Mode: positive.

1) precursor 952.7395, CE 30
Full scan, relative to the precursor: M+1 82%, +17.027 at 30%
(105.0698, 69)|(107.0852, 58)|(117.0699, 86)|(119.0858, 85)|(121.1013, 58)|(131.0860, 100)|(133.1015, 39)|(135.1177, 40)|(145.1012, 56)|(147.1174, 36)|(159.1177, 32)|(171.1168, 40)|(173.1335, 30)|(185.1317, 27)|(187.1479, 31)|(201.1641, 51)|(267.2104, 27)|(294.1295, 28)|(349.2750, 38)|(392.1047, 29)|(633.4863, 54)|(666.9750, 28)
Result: Fragment formulas: 131.0860 C10H11+, 121.1013 C9H13+, 119.0858 C9H11+, 117.0699 C9H9+, 107.0852 C8H11+, 105.0698 C8H9+. Ion formula C62H98NO6+; adduct and structure open. Class: Glycerolipids. Eluted at 19.5 min.

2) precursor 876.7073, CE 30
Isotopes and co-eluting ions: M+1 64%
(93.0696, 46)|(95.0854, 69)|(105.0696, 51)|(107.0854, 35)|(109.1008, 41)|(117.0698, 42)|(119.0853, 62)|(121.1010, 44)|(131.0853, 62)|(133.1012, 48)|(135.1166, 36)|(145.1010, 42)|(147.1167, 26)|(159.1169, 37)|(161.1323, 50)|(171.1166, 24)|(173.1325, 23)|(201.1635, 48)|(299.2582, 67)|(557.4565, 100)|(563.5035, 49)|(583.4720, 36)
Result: C56H94NO6+; most likely C56H90O6 as [M+NH4]+. No structure assigned. Class: Glycerolipids. Eluted at 19.6 min.

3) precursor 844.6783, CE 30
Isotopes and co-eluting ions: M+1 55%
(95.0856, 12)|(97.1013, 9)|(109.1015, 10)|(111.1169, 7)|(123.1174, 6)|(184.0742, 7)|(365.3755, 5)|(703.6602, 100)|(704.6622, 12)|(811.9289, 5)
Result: Ion formula C48H95NO8P+; adduct and structure open. Class: Glycerophospholipids. Eluted at 19.6 min.

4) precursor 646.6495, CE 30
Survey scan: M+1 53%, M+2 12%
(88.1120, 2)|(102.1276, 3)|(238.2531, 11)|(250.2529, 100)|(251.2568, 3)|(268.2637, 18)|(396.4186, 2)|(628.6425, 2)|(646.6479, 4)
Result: Ion formula C43H84NO2+; adduct and structure open. Class: Sphingolipids. Eluted at 19.6 min.

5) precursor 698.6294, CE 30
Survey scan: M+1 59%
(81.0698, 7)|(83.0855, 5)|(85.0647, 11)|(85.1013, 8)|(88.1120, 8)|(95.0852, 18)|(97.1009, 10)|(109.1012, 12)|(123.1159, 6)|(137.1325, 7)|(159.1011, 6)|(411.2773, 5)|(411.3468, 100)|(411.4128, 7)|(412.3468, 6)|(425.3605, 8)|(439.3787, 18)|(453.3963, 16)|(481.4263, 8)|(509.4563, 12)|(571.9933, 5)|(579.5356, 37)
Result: Main product ions: 439.3787 C27H51O4+, 411.3468 C25H47O4+, 95.0852 C7H11+. Ion formula C42H84NO6+; adduct and structure open. Class: Glycerolipids. Eluted at 19.6 min.

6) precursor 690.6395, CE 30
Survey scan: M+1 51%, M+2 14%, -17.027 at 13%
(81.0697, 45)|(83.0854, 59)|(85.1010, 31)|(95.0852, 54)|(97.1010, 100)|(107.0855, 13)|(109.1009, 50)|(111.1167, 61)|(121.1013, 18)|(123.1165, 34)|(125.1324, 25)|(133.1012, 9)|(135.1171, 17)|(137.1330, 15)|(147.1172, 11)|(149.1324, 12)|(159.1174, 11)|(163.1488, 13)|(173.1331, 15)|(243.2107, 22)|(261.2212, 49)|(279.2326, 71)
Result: C44H84NO4+; most likely C44H80O4 as [M+NH4]+. No structure assigned. Eluted at 19.6 min.

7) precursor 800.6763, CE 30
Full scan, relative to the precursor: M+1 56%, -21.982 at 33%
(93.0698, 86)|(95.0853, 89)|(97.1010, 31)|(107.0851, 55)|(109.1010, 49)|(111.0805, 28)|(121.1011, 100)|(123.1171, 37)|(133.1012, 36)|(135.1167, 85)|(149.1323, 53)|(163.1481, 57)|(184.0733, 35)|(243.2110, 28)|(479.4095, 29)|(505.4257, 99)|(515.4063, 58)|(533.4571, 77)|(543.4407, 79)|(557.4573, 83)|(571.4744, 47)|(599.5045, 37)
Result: Fragment formulas: 505.4257 C32H57O4+, 121.1011 C9H13+, 95.0853 C7H11+. Level 4: C50H90NO6+. Eluted at 19.6 min.

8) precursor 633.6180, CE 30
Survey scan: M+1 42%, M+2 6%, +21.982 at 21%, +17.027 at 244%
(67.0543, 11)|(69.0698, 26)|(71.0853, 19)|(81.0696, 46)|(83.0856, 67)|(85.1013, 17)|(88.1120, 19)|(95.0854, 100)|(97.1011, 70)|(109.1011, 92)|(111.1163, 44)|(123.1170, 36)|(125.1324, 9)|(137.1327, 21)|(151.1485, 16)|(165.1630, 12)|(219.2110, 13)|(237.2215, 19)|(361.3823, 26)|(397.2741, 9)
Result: Ion formula probably C42H81O3+. Another ion of the same compound would help confirm this. Eluted at 19.6 min.

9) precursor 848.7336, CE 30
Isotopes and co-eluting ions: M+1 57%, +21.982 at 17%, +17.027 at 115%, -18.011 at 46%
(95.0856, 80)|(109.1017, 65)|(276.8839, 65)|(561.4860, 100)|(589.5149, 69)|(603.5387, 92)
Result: Not annotated. Eluted at 19.7 min.

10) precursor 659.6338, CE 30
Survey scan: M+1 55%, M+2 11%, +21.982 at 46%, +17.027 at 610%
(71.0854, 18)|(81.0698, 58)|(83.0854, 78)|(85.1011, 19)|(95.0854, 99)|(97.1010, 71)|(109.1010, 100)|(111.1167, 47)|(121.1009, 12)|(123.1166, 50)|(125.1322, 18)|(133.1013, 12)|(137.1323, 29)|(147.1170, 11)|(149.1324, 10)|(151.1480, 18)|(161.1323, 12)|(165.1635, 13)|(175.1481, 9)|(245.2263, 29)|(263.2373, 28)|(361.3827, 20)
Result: Ion formula C44H83O3+; adduct and structure open. Another ion of the same compound would help confirm this. Eluted at 19.7 min.

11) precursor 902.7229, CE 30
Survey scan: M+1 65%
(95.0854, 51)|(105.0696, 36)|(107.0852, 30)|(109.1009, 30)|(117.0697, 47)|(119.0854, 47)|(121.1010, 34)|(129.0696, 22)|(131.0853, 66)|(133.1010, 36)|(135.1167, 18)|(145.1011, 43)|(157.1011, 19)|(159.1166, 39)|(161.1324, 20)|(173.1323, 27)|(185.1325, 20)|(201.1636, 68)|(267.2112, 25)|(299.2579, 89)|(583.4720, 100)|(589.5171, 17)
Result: Fragment formulas: 583.4720 C38H63O4+, 299.2579 C18H35O3+. Level 3: TG 55:10 | C58H92O6 | [M+NH4]+. Eluted at 19.8 min.

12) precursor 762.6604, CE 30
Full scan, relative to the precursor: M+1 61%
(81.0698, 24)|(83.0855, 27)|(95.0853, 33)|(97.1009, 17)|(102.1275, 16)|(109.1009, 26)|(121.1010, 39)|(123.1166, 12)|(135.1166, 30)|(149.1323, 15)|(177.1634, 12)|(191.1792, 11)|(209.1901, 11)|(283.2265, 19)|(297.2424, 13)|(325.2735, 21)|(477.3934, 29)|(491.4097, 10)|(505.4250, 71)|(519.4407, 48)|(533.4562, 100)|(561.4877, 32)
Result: Ion formula C47H88NO6+; adduct and structure open. Class: Glycerolipids. Eluted at 19.8 min.

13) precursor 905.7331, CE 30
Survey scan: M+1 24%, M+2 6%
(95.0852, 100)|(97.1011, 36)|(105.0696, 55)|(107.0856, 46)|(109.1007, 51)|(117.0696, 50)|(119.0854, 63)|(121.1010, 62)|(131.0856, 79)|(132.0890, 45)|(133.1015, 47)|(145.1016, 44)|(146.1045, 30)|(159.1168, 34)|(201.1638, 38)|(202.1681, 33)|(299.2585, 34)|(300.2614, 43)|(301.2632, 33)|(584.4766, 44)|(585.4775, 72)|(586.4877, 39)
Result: Ion formula C57H97N2O6+; adduct and structure open. Another ion of the same compound would help confirm this. Eluted at 19.8 min.

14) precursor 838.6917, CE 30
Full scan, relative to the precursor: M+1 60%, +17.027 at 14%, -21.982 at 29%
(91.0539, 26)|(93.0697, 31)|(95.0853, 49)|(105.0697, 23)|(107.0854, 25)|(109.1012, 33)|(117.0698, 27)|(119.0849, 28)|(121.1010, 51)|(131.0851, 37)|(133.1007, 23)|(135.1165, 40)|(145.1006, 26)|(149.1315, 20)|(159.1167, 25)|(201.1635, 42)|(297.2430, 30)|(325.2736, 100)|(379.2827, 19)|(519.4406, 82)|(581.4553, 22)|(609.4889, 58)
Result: Peaks explained: 519.4406 C33H59O4+, 325.2736 C20H37O3+, 121.1010 C9H13+, 95.0853 C7H11+. [M+NH4]+ of TG 50:7, C53H88O6 (rule-based lipid annotation). Eluted at 19.8 min.

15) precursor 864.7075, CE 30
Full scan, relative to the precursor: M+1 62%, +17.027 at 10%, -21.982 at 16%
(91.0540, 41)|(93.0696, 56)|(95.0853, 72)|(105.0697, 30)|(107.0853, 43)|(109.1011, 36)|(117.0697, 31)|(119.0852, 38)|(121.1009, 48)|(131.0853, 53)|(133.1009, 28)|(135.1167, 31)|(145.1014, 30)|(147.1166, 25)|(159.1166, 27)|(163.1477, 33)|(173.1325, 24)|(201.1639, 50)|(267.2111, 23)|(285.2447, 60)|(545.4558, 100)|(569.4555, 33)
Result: Peaks explained: 545.4558 C35H61O4+, 95.0853 C7H11+, 93.0696 C7H9+. Ion formula C55H94NO6+; adduct and structure open. Class: Glycerolipids. Eluted at 19.8 min.

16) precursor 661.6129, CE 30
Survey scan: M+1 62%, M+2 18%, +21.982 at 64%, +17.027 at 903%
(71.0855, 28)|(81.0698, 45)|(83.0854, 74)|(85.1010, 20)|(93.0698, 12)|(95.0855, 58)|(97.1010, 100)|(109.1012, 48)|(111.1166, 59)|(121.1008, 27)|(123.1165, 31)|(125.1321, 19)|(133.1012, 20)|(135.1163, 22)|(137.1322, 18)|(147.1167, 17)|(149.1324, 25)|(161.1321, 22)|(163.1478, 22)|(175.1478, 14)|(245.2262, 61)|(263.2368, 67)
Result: Main product ions: 263.2368 C18H31O+, 245.2262 C18H29+, 97.1010 C7H13+, 83.0854 C6H11+. Ion formula probably C43H81O4+. Eluted at 19.8 min.

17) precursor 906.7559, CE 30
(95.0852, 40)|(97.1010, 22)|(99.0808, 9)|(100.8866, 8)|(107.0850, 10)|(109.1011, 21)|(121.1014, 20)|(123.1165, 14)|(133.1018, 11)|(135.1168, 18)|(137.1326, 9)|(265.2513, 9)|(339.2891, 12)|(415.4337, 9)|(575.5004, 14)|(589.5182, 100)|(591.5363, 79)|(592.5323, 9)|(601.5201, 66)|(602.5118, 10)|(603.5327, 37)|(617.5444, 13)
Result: Ion formula C58H100NO6+; adduct and structure open. Class: Glycerolipids. Eluted at 19.9 min.

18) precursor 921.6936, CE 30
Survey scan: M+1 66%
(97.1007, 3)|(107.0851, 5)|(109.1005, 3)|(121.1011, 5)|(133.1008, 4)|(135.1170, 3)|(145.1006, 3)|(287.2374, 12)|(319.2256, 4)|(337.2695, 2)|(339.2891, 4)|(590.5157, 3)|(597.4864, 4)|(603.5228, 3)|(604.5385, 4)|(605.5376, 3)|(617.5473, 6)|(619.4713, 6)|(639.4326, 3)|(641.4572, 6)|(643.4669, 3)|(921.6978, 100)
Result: Ion formula probably C59H94NaO6+. Eluted at 19.9 min.

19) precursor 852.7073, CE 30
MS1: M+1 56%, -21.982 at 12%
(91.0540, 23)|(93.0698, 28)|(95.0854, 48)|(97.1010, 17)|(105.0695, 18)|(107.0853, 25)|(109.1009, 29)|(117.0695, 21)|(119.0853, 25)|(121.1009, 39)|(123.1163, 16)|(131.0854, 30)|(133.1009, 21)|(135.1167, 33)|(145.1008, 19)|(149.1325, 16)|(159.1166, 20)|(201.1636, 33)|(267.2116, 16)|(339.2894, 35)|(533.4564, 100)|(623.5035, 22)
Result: Main product ions: 533.4564 C34H61O4+, 95.0854 C7H11+. C54H94NO6+; most likely C54H90O6 as [M+NH4]+. No structure assigned. Class: Glycerolipids. Eluted at 19.9 min.

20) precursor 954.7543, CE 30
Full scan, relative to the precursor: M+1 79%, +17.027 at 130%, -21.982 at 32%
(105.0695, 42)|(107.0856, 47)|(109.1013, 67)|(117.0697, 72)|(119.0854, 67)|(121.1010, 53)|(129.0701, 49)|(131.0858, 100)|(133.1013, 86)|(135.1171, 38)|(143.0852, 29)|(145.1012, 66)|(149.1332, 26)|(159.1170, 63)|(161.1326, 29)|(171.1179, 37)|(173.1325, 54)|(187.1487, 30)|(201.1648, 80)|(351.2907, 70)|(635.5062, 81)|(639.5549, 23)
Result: Main product ions: 133.1013 C10H13+, 131.0858 C10H11+, 117.0697 C9H9+. Ion formula C62H100NO6+; adduct and structure open. Class: Glycerolipids. Eluted at 19.9 min.

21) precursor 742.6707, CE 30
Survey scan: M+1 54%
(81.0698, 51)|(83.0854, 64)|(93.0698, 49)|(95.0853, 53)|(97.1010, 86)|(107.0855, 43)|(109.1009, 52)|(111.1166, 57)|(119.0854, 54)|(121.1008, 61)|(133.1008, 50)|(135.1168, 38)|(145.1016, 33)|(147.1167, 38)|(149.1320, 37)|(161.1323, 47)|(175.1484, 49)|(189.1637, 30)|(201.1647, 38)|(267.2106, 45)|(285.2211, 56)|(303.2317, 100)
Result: Fragment formulas: 303.2317 C20H31O2+, 97.1010 C7H13+. C48H88NO4+; most likely C48H84O4 as [M+NH4]+. No structure assigned. Eluted at 20.0 min.

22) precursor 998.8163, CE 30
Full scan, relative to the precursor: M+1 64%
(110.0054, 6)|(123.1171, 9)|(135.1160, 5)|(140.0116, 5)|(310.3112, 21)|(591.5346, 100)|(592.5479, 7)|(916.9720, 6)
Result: Ion formula C58H113NO9P+; adduct and structure open. Class: Glycerophospholipids. Eluted at 20.0 min.

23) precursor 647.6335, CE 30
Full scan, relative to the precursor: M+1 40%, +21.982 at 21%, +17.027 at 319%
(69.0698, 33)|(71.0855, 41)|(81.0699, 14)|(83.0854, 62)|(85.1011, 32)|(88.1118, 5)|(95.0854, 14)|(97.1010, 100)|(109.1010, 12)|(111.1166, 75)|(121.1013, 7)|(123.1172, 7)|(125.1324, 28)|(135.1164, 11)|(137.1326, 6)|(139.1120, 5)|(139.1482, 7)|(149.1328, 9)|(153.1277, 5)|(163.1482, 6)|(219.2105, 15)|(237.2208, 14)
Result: Ion formula probably C43H83O3+. Another ion of the same compound would help confirm this. Eluted at 20.0 min.

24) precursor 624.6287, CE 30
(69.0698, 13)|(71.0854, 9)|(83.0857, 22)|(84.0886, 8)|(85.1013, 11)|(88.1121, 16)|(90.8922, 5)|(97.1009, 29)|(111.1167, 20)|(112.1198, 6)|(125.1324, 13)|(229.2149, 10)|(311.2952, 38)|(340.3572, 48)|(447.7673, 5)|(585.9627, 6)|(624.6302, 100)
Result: Ion formula C40H82NO3+; adduct and structure open. Eluted at 20.0 min.

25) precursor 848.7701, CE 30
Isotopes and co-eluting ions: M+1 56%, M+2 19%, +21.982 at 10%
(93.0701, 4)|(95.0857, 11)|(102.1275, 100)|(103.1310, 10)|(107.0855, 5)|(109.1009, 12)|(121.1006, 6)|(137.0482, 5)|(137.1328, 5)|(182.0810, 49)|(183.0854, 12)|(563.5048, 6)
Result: Ion formula C53H102NO6+; adduct and structure open. Class: Glycerolipids. Eluted at 20.0 min.

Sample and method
Organism: Caenorhabditis elegans
Acquired on: Thermo Orbitrap ID-X Tribrid
Run details: time: day 1 adult; method: positive mode lipidomics, C18; genotype: wild type; material: whole worms (day 1 adults); medium: NGM plates with OP50, 51 mM NaCl; sample source: C.Elegans tissue
Project: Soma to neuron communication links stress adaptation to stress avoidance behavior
